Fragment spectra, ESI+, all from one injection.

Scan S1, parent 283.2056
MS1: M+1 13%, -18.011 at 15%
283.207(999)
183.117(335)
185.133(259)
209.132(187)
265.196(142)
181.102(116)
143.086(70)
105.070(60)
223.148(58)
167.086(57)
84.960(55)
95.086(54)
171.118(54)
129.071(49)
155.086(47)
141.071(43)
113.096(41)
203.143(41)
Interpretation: The ion is C20H27O+. It comes off at 11.1 min. Energy setting: 32.
Fragment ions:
95.086 C7H11+
105.070 C8H9+
113.096 C7H13O+
129.071 C10H9+
141.071 C11H9+
143.086 C11H11+
155.086 C12H11+
167.086 C13H11+
171.118 C13H15+
183.117 C14H15+
185.133 C14H17+ (loss of C6H10O)
203.143 C14H19O+ (loss of C6H8)
209.132 C16H17+ (loss of C4H10O)
223.148 C17H19+ (loss of C3H8O)
265.196 C20H25+ (loss of H2O)
283.207 C20H27O+ precursor

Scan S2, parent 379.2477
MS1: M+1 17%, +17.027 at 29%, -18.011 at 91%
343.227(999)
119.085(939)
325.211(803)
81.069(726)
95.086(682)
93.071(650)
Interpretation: The ion is C22H35O5+. It comes off at 11.1 min. Energy setting: 32.
Fragment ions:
81.069 C6H9+
93.071 C7H9+
95.086 C7H11+
119.085 C9H11+
343.227 C22H31O3+ (loss of 2 H2O)

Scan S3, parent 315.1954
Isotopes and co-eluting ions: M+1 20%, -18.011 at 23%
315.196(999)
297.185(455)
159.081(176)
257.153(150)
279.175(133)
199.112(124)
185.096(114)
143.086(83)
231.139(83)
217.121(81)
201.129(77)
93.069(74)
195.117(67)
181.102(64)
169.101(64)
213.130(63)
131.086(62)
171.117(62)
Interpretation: The ion is C20H27O3+. It comes off at 11.1 min. Energy setting: 32.
Fragment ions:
93.069 C7H9+
131.086 C10H11+
143.086 C11H11+
159.081 C11H11O+
169.101 C13H13+
171.117 C13H15+
181.102 C14H13+
185.096 C13H13O+
195.117 C15H15+
199.112 C14H15O+
231.139 C15H19O2+ (loss of C5H8O)
257.153 C17H21O2+ (loss of C3H6O)
279.175 C20H23O+ (loss of 2 H2O)
297.185 C20H25O2+ (loss of H2O)
315.196 C20H27O3+ precursor

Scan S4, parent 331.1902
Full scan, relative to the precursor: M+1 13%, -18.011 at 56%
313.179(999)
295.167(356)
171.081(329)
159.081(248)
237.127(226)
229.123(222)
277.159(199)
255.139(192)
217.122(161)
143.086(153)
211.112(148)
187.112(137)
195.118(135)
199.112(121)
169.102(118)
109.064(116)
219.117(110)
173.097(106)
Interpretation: The ion is C20H27O4+. It comes off at 11.1 min. Energy setting: 32.
Fragment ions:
109.064 C7H9O+
143.086 C11H11+
159.081 C11H11O+
169.102 C13H13+
171.081 C12H11O+
187.112 C13H15O+
199.112 C14H15O+
211.112 C15H15O+
217.122 C14H17O2+
219.117 C17H15+
229.123 C15H17O2+
237.127 C17H17O+ (loss of C3H10O3)
277.159 C20H21O+ (loss of 3 H2O)
313.179 C20H25O3+ (loss of H2O)

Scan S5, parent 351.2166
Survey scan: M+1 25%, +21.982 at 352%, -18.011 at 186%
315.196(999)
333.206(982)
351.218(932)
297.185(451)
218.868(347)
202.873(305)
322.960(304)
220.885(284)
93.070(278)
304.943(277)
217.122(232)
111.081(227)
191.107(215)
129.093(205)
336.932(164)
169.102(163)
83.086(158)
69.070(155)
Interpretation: The ion is C20H31O5+. It comes off at 11.1 min. Energy setting: 32.
Fragment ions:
69.070 C5H9+
83.086 C6H11+
93.070 C7H9+
111.081 C7H11O+
169.102 C13H13+
191.107 C12H15O2+
217.122 C14H17O2+
297.185 C20H25O2+ (loss of 3 H2O)
315.196 C20H27O3+ (loss of 2 H2O)
333.206 C20H29O4+ (loss of H2O)
351.218 C20H31O5+ precursor

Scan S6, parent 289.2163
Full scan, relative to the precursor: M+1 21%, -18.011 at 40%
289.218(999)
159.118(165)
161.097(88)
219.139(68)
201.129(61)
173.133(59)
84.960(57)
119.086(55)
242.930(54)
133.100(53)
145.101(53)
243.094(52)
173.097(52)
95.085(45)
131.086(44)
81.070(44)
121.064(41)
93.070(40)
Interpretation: The ion is C19H29O2+. It comes off at 11.1 min. Energy setting: 32.
Fragment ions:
81.070 C6H9+
93.070 C7H9+
95.085 C7H11+
119.086 C9H11+
121.064 C8H9O+
131.086 C10H11+
133.100 C10H13+
145.101 C11H13+
159.118 C12H15+
161.097 C11H13O+
173.133 C13H17+
219.139 C14H19O2+ (loss of C5H10)
289.218 C19H29O2+ precursor

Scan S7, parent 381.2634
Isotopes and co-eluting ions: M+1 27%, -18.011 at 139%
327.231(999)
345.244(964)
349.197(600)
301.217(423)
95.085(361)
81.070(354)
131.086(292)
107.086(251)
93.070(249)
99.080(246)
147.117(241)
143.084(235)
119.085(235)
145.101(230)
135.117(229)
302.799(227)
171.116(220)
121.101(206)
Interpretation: The ion is C22H37O5+. It comes off at 11.1 min. Energy setting: 32.
Fragment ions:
81.070 C6H9+
93.070 C7H9+
95.085 C7H11+
99.080 C6H11O+
107.086 C8H11+
119.085 C9H11+
121.101 C9H13+
131.086 C10H11+
135.117 C10H15+
145.101 C11H13+
147.117 C11H15+
171.116 C13H15+
301.217 C20H29O2+ (loss of C2H8O3)
327.231 C22H31O2+ (loss of 3 H2O)
345.244 C22H33O3+ (loss of 2 H2O)

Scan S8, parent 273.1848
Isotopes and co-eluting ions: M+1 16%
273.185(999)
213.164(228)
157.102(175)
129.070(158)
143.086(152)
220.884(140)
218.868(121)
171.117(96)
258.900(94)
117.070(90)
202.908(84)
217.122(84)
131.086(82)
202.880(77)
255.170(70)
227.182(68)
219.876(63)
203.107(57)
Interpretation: The ion is C18H25O2+. It comes off at 11.2 min. Energy setting: 32.
Fragment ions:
117.070 C9H9+
129.070 C10H9+
131.086 C10H11+
143.086 C11H11+
157.102 C12H13+
171.117 C13H15+
203.107 C13H15O2+ (loss of C5H10)
213.164 C16H21+ (loss of C2H4O2)
217.122 C14H17O2+ (loss of C4H8)
273.185 C18H25O2+ precursor

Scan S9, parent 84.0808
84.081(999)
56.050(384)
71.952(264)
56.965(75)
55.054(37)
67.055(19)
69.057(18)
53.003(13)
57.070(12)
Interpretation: The ion is C5H10N+. It comes off at 11.2 min. Energy setting: 32.
Possible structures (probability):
Prolinol, OCC1CCCN1 as [M+H-H2O]+, p=0.19
piperidin-3-ol, OC1CCCNC1 as [M+H-H2O]+, p=0.10
Tetrahydropyridine, C1=CNCCC1 as [M+H]+, p=0.05
not listed, p=0.66
Fragment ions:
55.054 C4H7+ (loss of CH3N)
56.050 C3H6N+ (loss of C2H4)
67.055 C5H7+ (loss of NH3)
84.081 C5H10N+ precursor

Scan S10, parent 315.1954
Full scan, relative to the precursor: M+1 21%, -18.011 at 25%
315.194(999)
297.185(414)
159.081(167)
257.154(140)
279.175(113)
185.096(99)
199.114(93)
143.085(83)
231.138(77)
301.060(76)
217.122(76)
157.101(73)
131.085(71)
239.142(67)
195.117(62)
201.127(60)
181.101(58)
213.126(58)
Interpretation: The ion is C20H27O3+. It comes off at 11.2 min. Energy setting: 32.
Fragment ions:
131.085 C10H11+
143.085 C11H11+
157.101 C12H13+
159.081 C11H11O+
181.101 C14H13+
185.096 C13H13O+
195.117 C15H15+
201.127 C14H17O+
217.122 C14H17O2+ (loss of C6H10O)
231.138 C15H19O2+ (loss of C5H8O)
257.154 C17H21O2+ (loss of C3H6O)
279.175 C20H23O+ (loss of 2 H2O)
297.185 C20H25O2+ (loss of H2O)
315.194 C20H27O3+ precursor

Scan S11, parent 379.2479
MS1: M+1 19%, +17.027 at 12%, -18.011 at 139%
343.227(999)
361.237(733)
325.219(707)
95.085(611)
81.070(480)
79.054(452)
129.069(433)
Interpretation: The ion is C22H35O5+. It comes off at 11.2 min. Energy setting: 32.
Possible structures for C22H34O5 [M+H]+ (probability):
8-iso-16-cyclohexyl-tetranor Prostaglandin E2, O=C(O)CCCC=CCC1C(=O)CC(=O)C1CCC(O)CC1CCCCC1, p=0.30
not listed, p=0.70
Fragment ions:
79.054 C6H7+
81.070 C6H9+
95.085 C7H11+
129.069 C10H9+
343.227 C22H31O3+ (loss of 2 H2O)
361.237 C22H33O4+ (loss of H2O)

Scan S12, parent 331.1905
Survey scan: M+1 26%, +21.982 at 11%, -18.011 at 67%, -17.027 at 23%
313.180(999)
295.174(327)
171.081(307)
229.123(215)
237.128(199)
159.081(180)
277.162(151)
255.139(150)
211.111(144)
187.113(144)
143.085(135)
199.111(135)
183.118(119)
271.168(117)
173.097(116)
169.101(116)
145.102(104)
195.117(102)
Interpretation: The ion is C20H27O4+. It comes off at 11.2 min. Energy setting: 32.
Fragment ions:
143.085 C11H11+
145.102 C11H13+
159.081 C11H11O+
169.101 C13H13+
171.081 C12H11O+
187.113 C13H15O+
195.117 C15H15+
199.111 C14H15O+
211.111 C15H15O+
229.123 C15H17O2+
237.128 C17H17O+ (loss of C3H10O3)
255.139 C17H19O2+ (loss of C3H8O2)
271.168 C18H23O2+ (loss of C2H4O2)
313.180 C20H25O3+ (loss of H2O)

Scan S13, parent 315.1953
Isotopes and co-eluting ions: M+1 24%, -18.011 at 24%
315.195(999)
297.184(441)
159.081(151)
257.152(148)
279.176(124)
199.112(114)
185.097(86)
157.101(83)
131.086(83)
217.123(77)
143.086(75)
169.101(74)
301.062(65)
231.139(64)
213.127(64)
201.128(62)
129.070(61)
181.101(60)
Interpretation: The ion is C20H27O3+. It comes off at 11.3 min. Energy setting: 32.
Possible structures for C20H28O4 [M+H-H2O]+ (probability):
PGB3 (LMFA03010141), CCC=CCC(O)C=CC1=C(CC=CCCCC(=O)O)C(=O)CC1, p=0.15
not listed, p=0.85
Fragment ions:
129.070 C10H9+
131.086 C10H11+
143.086 C11H11+
157.101 C12H13+
159.081 C11H11O+
169.101 C13H13+
181.101 C14H13+
185.097 C13H13O+
199.112 C14H15O+
201.128 C14H17O+
213.127 C15H17O+
217.123 C14H17O2+ (loss of C6H10O)
231.139 C15H19O2+ (loss of C5H8O)
297.184 C20H25O2+ (loss of H2O)
315.195 C20H27O3+ precursor

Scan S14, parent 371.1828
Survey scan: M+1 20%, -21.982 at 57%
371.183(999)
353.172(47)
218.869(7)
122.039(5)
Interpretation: The ion is C20H28NaO5+. It comes off at 11.3 min. Energy setting: 32.
Fragment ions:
353.172 C20H26NaO4+ (loss of H2O)
371.183 C20H28NaO5+ precursor

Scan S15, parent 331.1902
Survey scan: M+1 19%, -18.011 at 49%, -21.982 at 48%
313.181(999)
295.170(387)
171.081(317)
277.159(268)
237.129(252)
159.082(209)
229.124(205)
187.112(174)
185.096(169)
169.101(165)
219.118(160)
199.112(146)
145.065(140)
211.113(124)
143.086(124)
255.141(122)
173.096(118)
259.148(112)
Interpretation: The ion is C20H27O4+. It comes off at 11.3 min. Energy setting: 32.
Fragment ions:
143.086 C11H11+
145.065 C10H9O+
169.101 C13H13+
171.081 C12H11O+
173.096 C12H13O+
185.096 C13H13O+
187.112 C13H15O+
199.112 C14H15O+
211.113 C15H15O+
219.118 C17H15+
259.148 C20H19+ (loss of H8O4)
277.159 C20H21O+ (loss of 3 H2O)
295.170 C20H23O2+ (loss of 2 H2O)
313.181 C20H25O3+ (loss of H2O)

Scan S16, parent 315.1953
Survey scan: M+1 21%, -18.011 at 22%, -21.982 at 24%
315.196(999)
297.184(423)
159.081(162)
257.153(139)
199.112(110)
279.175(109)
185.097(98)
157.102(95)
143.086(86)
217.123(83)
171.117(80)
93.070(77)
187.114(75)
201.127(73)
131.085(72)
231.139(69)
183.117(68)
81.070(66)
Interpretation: The ion is C20H27O3+. It comes off at 11.3 min. Energy setting: 32.
Possible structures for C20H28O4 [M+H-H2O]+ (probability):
PGB3 (LMFA03010141), CCC=CCC(O)C=CC1=C(CC=CCCCC(=O)O)C(=O)CC1, p=0.15
not listed, p=0.85
Fragment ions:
81.070 C6H9+
93.070 C7H9+
131.085 C10H11+
143.086 C11H11+
157.102 C12H13+
159.081 C11H11O+
171.117 C13H15+
183.117 C14H15+
199.112 C14H15O+
201.127 C14H17O+
217.123 C14H17O2+ (loss of C6H10O)
231.139 C15H19O2+ (loss of C5H8O)
257.153 C17H21O2+ (loss of C3H6O)
279.175 C20H23O+ (loss of 2 H2O)
297.184 C20H25O2+ (loss of H2O)
315.196 C20H27O3+ precursor

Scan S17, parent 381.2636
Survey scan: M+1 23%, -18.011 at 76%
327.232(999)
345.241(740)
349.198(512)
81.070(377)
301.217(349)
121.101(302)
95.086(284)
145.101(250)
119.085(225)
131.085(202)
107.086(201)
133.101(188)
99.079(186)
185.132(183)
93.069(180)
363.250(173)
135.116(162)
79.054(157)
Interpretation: The ion is C22H37O5+. It comes off at 11.4 min. Energy setting: 32.
Fragment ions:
79.054 C6H7+
81.070 C6H9+
93.069 C7H9+
95.086 C7H11+
107.086 C8H11+
119.085 C9H11+
121.101 C9H13+
131.085 C10H11+
133.101 C10H13+
135.116 C10H15+
145.101 C11H13+
185.132 C14H17+
301.217 C20H29O2+ (loss of C2H8O3)
327.232 C22H31O2+ (loss of 3 H2O)
345.241 C22H33O3+ (loss of 2 H2O)

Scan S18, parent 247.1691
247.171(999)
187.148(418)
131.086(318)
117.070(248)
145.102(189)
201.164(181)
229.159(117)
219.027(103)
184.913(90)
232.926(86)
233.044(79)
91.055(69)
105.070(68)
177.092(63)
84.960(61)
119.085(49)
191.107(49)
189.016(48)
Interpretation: The ion is C16H23O2+. It comes off at 11.4 min. Energy setting: 32.
Fragment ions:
91.055 C7H7+
105.070 C8H9+
117.070 C9H9+
119.085 C9H11+
131.086 C10H11+
145.102 C11H13+
177.092 C11H13O2+ (loss of C5H10)
187.148 C14H19+ (loss of C2H4O2)
191.107 C12H15O2+ (loss of C4H8)
201.164 C15H21+ (loss of CH2O2)
229.159 C16H21O+ (loss of H2O)
247.171 C16H23O2+ precursor

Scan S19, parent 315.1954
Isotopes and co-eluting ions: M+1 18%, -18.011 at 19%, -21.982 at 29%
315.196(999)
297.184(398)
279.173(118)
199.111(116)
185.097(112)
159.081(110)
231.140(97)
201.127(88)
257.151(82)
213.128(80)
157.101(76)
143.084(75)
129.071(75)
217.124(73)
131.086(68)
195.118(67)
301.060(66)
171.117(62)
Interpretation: The ion is C20H27O3+. It comes off at 11.4 min. Energy setting: 32.
Fragment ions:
129.071 C10H9+
131.086 C10H11+
157.101 C12H13+
159.081 C11H11O+
171.117 C13H15+
185.097 C13H13O+
195.118 C15H15+
199.111 C14H15O+
201.127 C14H17O+
213.128 C15H17O+
297.184 C20H25O2+ (loss of H2O)
315.196 C20H27O3+ precursor

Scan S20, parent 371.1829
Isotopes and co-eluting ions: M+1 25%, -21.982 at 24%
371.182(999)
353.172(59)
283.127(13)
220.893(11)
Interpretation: The ion is C20H28NaO5+. It comes off at 11.5 min. Energy setting: 32.
Fragment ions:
353.172 C20H26NaO4+ (loss of H2O)
371.182 C20H28NaO5+ precursor

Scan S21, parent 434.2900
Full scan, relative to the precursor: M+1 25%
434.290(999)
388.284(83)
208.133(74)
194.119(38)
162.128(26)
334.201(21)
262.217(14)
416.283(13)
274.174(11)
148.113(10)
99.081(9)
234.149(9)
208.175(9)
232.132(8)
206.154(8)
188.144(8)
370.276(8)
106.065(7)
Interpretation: The ion is C25H40NO5+. It comes off at 11.5 min. Energy setting: 32.
Fragment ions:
99.081 C6H11O+
106.065 C7H8N+
148.113 C10H14N+
162.128 C11H16N+
188.144 C13H18N+
206.154 C13H20NO+
208.133 C12H18NO2+
234.149 C14H20NO2+
262.217 C17H28NO+
334.201 C19H28NO4+
388.284 C24H38NO3+ (loss of CH2O2)
434.290 C25H40NO5+ precursor

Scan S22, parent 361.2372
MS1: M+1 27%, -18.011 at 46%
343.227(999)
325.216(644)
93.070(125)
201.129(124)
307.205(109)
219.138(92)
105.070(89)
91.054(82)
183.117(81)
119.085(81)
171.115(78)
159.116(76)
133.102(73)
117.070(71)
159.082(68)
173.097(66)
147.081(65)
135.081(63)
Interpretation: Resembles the [M+H-H2O]+ spectrum of Carboprostacyclin (CCCCCC(O)C=CC1C(O)CC2CC(=CCCCC(=O)O)CC21, m/z 333.2424); the precursor differs by +CO. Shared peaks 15, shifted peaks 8. Ion formula C22H33O4+. Treat the relationship as a lead only. It comes off at 11.5 min. Energy setting: 32.
Fragment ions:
91.054 C7H7+
93.070 C7H9+
105.070 C8H9+
117.070 C9H9+
119.085 C9H11+
133.102 C10H13+
135.081 C9H11O+
147.081 C10H11O+
159.082 C11H11O+
173.097 C12H13O+
201.129 C14H17O+
219.138 C14H19O2+
307.205 C22H27O+ (loss of 3 H2O)
325.216 C22H29O2+ (loss of 2 H2O)
343.227 C22H31O3+ (loss of H2O)

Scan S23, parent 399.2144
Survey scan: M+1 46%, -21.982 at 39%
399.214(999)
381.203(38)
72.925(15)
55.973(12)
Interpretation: The ion is C22H32NaO5+. It comes off at 11.5 min. Energy setting: 32.
Possible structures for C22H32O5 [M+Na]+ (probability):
4-D4t-NeuroP, CCC=CCC=CCC=CCC1C(=O)CC(O)C1C=CC(O)CCC(=O)O, p=0.04
CCC=CCC=CCC1C(=O)CC(O)C1C=CC(O)CC=CCCC(=O)O, p=0.04
CCC=CCC=CCC1C(O)CC(=O)C1C=CC(O)CC=CCCC(=O)O, p=0.03
not listed, p=0.89
Fragment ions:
381.203 C22H30NaO4+ (loss of H2O)
399.214 C22H32NaO5+ precursor

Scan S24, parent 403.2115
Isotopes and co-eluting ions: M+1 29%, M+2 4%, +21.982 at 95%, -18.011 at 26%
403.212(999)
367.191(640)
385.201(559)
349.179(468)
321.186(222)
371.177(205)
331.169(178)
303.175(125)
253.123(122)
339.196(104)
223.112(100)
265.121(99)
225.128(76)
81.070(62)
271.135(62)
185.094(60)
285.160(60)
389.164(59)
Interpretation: The ion is C23H31O6+. It comes off at 11.5 min. Energy setting: 32.
Fragment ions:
81.070 C6H9+
223.112 C16H15O+
225.128 C16H17O+
253.123 C17H17O2+
303.175 C22H23O+
321.186 C22H25O2+ (loss of CH6O4)
331.169 C23H23O2+ (loss of H8O4)
339.196 C22H27O3+ (loss of CH2O2 + H2O)
349.179 C23H25O3+ (loss of 3 H2O)
367.191 C23H27O4+ (loss of 2 H2O)
385.201 C23H29O5+ (loss of H2O)
403.212 C23H31O6+ precursor

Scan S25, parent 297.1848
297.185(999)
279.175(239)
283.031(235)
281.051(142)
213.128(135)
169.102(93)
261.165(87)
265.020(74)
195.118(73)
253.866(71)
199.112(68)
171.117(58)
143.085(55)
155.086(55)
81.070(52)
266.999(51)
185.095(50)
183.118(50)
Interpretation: The ion is C20H25O2+. It comes off at 11.6 min. Energy setting: 32.
Fragment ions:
81.070 C6H9+
143.085 C11H11+
155.086 C12H11+
169.102 C13H13+
171.117 C13H15+
183.118 C14H15+
195.118 C15H15+
199.112 C14H15O+ (loss of C6H10O)
213.128 C15H17O+ (loss of C5H8O)
279.175 C20H23O+ (loss of H2O)
297.185 C20H25O2+ precursor

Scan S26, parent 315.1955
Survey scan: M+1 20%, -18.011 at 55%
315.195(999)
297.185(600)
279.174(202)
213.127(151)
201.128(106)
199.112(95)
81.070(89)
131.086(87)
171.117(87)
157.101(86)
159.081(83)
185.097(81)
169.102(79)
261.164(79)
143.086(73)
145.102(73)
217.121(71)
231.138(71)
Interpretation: The ion is C20H27O3+. It comes off at 11.6 min. Energy setting: 32.
Fragment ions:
81.070 C6H9+
131.086 C10H11+
143.086 C11H11+
145.102 C11H13+
157.101 C12H13+
159.081 C11H11O+
169.102 C13H13+
171.117 C13H15+
185.097 C13H13O+
199.112 C14H15O+
201.128 C14H17O+
213.127 C15H17O+
231.138 C15H19O2+ (loss of C5H8O)
261.164 C20H21+ (loss of 3 H2O)
279.174 C20H23O+ (loss of 2 H2O)
297.185 C20H25O2+ (loss of H2O)
315.195 C20H27O3+ precursor

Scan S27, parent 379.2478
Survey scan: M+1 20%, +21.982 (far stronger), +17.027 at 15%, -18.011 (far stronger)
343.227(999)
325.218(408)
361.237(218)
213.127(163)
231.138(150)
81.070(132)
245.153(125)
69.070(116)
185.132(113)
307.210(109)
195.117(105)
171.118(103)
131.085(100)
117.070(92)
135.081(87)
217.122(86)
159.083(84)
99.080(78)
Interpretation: The ion is C22H35O5+. It comes off at 11.6 min. Energy setting: 32.
Fragment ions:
69.070 C5H9+
81.070 C6H9+
99.080 C6H11O+
117.070 C9H9+
131.085 C10H11+
135.081 C9H11O+
185.132 C14H17+
195.117 C15H15+
217.122 C14H17O2+
231.138 C15H19O2+
245.153 C16H21O2+
325.218 C22H29O2+ (loss of 3 H2O)
343.227 C22H31O3+ (loss of 2 H2O)
361.237 C22H33O4+ (loss of H2O)

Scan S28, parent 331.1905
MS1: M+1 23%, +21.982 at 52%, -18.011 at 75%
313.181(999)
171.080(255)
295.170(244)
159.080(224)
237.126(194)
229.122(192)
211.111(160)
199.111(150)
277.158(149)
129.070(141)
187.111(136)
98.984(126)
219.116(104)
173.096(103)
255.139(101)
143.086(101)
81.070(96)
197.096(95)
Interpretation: The ion is C20H27O4+. It comes off at 11.6 min. Energy setting: 32.
Fragment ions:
81.070 C6H9+
129.070 C10H9+
143.086 C11H11+
159.080 C11H11O+
171.080 C12H11O+
173.096 C12H13O+
197.096 C14H13O+
199.111 C14H15O+
229.122 C15H17O2+
277.158 C20H21O+ (loss of 3 H2O)
295.170 C20H23O2+ (loss of 2 H2O)
313.181 C20H25O3+ (loss of H2O)

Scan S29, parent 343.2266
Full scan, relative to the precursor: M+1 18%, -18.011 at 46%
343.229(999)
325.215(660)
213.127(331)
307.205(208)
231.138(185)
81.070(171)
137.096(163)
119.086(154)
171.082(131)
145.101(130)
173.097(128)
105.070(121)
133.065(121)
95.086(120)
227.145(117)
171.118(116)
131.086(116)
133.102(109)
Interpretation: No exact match. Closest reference: a known compound, CCCCC=CC=CC1=C(C=CCCCCC(=O)O)CCC1=O ([M+H]+ 317.2111), shifted by +26.0157 (+C2H2). (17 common, 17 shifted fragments) Formula C22H30O3, [M+H]+. Treat the relationship as a lead only. It comes off at 11.7 min. Energy setting: 32.
Fragment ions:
81.070 C6H9+
95.086 C7H11+
105.070 C8H9+
119.086 C9H11+
131.086 C10H11+
133.065 C9H9O+
145.101 C11H13+
171.082 C12H11O+
213.127 C15H17O+
307.205 C22H27O+ (loss of 2 H2O)
325.215 C22H29O2+ (loss of H2O)
343.229 C22H31O3+ precursor

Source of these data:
Organism or sample type: Homo sapiens
Mass spectrometer: Thermo Q Exactive HF-X Orbitrap
Study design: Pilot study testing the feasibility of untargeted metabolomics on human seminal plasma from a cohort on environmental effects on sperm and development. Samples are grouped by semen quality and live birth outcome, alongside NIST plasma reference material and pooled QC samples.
Birth outcome: Not-live birth
Clinical group: normal semen quality
Material: seminal plasma
Sample: chromatography: Reversed phase; Acquity UPLC HSS T3 C18 (100 x 2.1mm, 1.8um); seminal quality: NSQ
Study: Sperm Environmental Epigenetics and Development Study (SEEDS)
